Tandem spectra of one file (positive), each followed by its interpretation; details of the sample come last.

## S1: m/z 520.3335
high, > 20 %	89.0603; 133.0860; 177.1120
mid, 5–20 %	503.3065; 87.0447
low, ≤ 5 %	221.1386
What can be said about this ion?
[M+NH4]+ of undecaethylene glycol (C22H46O12); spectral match. C(COCCOCCOCCOCCO)OCCOCCOCCOCCOCCOCCO. Elutes at 221 s.
Peak assignments: 87.0447 C4H7O2+ | 89.0603 C4H9O2+ (*CCOCCO) | 133.0860 C6H13O3+ (*CCOCCOCCO) | 177.1120 C8H17O4+ (*CCOCCOCCOCCO) | 221.1386 C10H21O5+ (*CCOCCOCCOCCOCCO) | 503.3065 C22H47O12+ (NH3 lost)

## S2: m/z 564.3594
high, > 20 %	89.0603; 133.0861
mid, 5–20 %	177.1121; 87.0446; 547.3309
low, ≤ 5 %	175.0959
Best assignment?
[M+NH4]+ of dodecaethylene glycol (C24H50O13); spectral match. OCCOCCOCCOCCOCCOCCOCCOCCOCCOCCOCCOCCO. Elutes at 222 s.
Peak assignments: 87.0446 C4H7O2+ | 89.0603 C4H9O2+ (*CCOCCO) | 133.0861 C6H13O3+ (*CCOCCOCCO) | 177.1121 C8H17O4+ (*CCOCCOCCOCCO) | 547.3309 C24H51O13+ (NH3 lost)

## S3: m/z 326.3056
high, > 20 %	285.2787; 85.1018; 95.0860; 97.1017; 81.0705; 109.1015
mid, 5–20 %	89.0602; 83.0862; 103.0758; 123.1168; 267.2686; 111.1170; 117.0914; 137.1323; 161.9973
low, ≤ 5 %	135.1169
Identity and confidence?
Ion formula C20H40NO2+; adduct and structure open. Elutes at 15 s.
Peak assignments: 81.0705 C6H9+ | 83.0862 C6H11+ | 85.1018 C6H13+ | 95.0860 C7H11+ | 97.1017 C7H13+ | 103.0758 C5H11O2+ | 109.1015 C8H13+ | 111.1170 C8H15+ | 117.0914 C6H13O2+ | 123.1168 C9H15+ | 135.1169 C10H15+ | 137.1323 C10H17+ | 267.2686 C18H35O+ (C2H5NO lost) | 285.2787 C18H37O2+ (C2H3N lost)

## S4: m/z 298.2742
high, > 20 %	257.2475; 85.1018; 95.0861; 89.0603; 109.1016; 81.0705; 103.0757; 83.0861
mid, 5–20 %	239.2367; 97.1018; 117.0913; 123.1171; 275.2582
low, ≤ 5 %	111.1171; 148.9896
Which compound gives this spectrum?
Ion formula C18H36NO2+; adduct and structure open. Elutes at 15 s.
Peak assignments: 81.0705 C6H9+ | 83.0861 C6H11+ | 85.1018 C6H13+ | 95.0861 C7H11+ | 97.1018 C7H13+ | 103.0757 C5H11O2+ | 109.1016 C8H13+ | 111.1171 C8H15+ | 117.0913 C6H13O2+ | 123.1171 C9H15+ | 239.2367 C16H31O+ (C2H5NO lost) | 257.2475 C16H33O2+ (C2H3N lost)

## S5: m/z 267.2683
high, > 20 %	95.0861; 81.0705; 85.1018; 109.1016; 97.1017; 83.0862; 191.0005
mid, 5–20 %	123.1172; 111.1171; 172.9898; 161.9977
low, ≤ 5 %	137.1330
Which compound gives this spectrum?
Ion formula C18H35O+; adduct and structure open. Elutes at 8 s.
Peak assignments: 81.0705 C6H9+ | 83.0862 C6H11+ | 85.1018 C6H13+ | 95.0861 C7H11+ | 97.1017 C7H13+ | 109.1016 C8H13+ | 111.1171 C8H15+ | 123.1172 C9H15+ | 137.1330 C10H17+
Chance of each structure for C18H36O2 [M+H-H2O]+: stearic acid, CCCCCCCCCCCCCCCCCC(=O)O: 0.10 | other: 0.90

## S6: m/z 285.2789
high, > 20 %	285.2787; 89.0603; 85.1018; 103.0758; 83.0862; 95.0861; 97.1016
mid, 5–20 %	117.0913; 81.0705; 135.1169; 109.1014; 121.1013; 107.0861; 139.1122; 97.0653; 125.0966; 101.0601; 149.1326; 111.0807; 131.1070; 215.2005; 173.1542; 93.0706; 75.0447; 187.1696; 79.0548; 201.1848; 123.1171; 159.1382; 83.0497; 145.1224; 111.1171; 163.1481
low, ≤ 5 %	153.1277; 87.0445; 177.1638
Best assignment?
Ion formula C18H37O2+; adduct and structure open. Elutes at 8 s.
Peak assignments: 75.0447 C3H7O2+ | 79.0548 C6H7+ | 81.0705 C6H9+ | 83.0497 C5H7O+ | 83.0862 C6H11+ | 85.1018 C6H13+ | 87.0445 C4H7O2+ | 93.0706 C7H9+ | 95.0861 C7H11+ | 97.0653 C6H9O+ | 97.1016 C7H13+ | 101.0601 C5H9O2+ | 103.0758 C5H11O2+ | 107.0861 C8H11+ | 109.1014 C8H13+ | 111.0807 C7H11O+ | 111.1171 C8H15+ | 117.0913 C6H13O2+ | 121.1013 C9H13+ | 123.1171 C9H15+ | 125.0966 C8H13O+ | 131.1070 C7H15O2+ | 135.1169 C10H15+ | 139.1122 C9H15O+ | 145.1224 C8H17O2+ | 149.1326 C11H17+ | 153.1277 C10H17O+ | 159.1382 C9H19O2+ | 173.1542 C10H21O2+ | 187.1696 C11H23O2+ (C7H14 lost) | 201.1848 C12H25O2+ (C6H12 lost) | 215.2005 C13H27O2+ (C5H10 lost) | 285.2787 C18H37O2+ precursor

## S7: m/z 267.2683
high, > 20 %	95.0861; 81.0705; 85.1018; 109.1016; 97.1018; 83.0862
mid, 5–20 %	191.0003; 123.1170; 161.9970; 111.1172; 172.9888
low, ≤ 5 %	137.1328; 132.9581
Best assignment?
Ion formula C18H35O+; adduct and structure open. Elutes at 14 s.
Peak assignments: 81.0705 C6H9+ | 83.0862 C6H11+ | 85.1018 C6H13+ | 95.0861 C7H11+ | 97.1018 C7H13+ | 109.1016 C8H13+ | 111.1172 C8H15+ | 123.1170 C9H15+ | 137.1328 C10H17+
Chance of each structure for C18H36O2 [M+H-H2O]+: stearic acid, CCCCCCCCCCCCCCCCCC(=O)O: 0.10 | other: 0.90

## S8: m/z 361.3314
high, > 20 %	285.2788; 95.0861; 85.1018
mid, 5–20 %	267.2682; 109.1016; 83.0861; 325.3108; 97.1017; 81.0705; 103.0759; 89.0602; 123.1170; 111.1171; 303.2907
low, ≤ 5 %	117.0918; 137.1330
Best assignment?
Tentative composition C21H45O4+. Elutes at 8 s.
Peak assignments: 81.0705 C6H9+ | 83.0861 C6H11+ | 85.1018 C6H13+ | 95.0861 C7H11+ | 97.1017 C7H13+ | 103.0759 C5H11O2+ | 109.1016 C8H13+ | 111.1171 C8H15+ | 117.0918 C6H13O2+ | 123.1170 C9H15+ | 137.1330 C10H17+ | 267.2682 C18H35O+ (C3H10O3 lost) | 285.2788 C18H37O2+ (C3H8O2 lost) | 303.2907 C18H39O3+ (C3H6O lost) | 325.3108 C21H41O2+ (2 H2O lost)

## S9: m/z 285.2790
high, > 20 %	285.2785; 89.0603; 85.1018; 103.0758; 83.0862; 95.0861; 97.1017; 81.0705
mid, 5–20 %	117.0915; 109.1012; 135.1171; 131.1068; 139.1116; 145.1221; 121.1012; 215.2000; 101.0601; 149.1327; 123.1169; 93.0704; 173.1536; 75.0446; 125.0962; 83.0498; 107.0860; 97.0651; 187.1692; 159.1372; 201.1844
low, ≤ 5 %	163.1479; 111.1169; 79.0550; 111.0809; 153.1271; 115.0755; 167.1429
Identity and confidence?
Ion formula C18H37O2+; adduct and structure open. Elutes at 18 s.
Peak assignments: 75.0446 C3H7O2+ | 79.0550 C6H7+ | 81.0705 C6H9+ | 83.0498 C5H7O+ | 83.0862 C6H11+ | 85.1018 C6H13+ | 93.0704 C7H9+ | 95.0861 C7H11+ | 97.0651 C6H9O+ | 97.1017 C7H13+ | 101.0601 C5H9O2+ | 103.0758 C5H11O2+ | 107.0860 C8H11+ | 109.1012 C8H13+ | 111.0809 C7H11O+ | 111.1169 C8H15+ | 115.0755 C6H11O2+ | 117.0915 C6H13O2+ | 121.1012 C9H13+ | 123.1169 C9H15+ | 125.0962 C8H13O+ | 131.1068 C7H15O2+ | 135.1171 C10H15+ | 139.1116 C9H15O+ | 145.1221 C8H17O2+ | 149.1327 C11H17+ | 153.1271 C10H17O+ | 173.1536 C10H21O2+ | 187.1692 C11H23O2+ (C7H14 lost) | 201.1844 C12H25O2+ (C6H12 lost) | 215.2000 C13H27O2+ (C5H10 lost) | 285.2785 C18H37O2+ precursor

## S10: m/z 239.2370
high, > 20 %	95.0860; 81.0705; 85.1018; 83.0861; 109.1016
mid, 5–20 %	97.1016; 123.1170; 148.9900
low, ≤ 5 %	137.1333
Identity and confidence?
Ion formula C16H31O+; adduct and structure open. Class: Fatty Acyls. Elutes at 13 s.
Peak assignments: 81.0705 C6H9+ | 83.0861 C6H11+ | 85.1018 C6H13+ | 95.0860 C7H11+ | 97.1016 C7H13+ | 109.1016 C8H13+ | 123.1170 C9H15+ | 137.1333 C10H17+

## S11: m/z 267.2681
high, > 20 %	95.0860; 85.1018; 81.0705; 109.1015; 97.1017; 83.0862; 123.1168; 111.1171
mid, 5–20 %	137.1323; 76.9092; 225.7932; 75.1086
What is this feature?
Ion formula C18H35O+; adduct and structure open. Class: Fatty Acyls. Elutes at 19 s.
Peak assignments: 81.0705 C6H9+ | 83.0862 C6H11+ | 85.1018 C6H13+ | 95.0860 C7H11+ | 97.1017 C7H13+ | 109.1015 C8H13+ | 111.1171 C8H15+ | 123.1168 C9H15+ | 137.1323 C10H17+
Chance of each structure for C18H36O2 [M+H-H2O]+: stearic acid, CCCCCCCCCCCCCCCCCC(=O)O: 0.10 | other: 0.90

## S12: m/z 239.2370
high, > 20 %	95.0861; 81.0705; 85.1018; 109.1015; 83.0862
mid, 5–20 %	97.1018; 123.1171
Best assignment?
Ion formula C16H31O+; adduct and structure open. Elutes at 8 s.
Peak assignments: 81.0705 C6H9+ | 83.0862 C6H11+ | 85.1018 C6H13+ | 95.0861 C7H11+ | 97.1018 C7H13+ | 109.1015 C8H13+ | 123.1171 C9H15+

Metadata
MS platform: Q-Exactive
Sample: run type: blank
Dataset: Non-targted MS/MS Natural Product Screening of Pseudomonas strains
Accession: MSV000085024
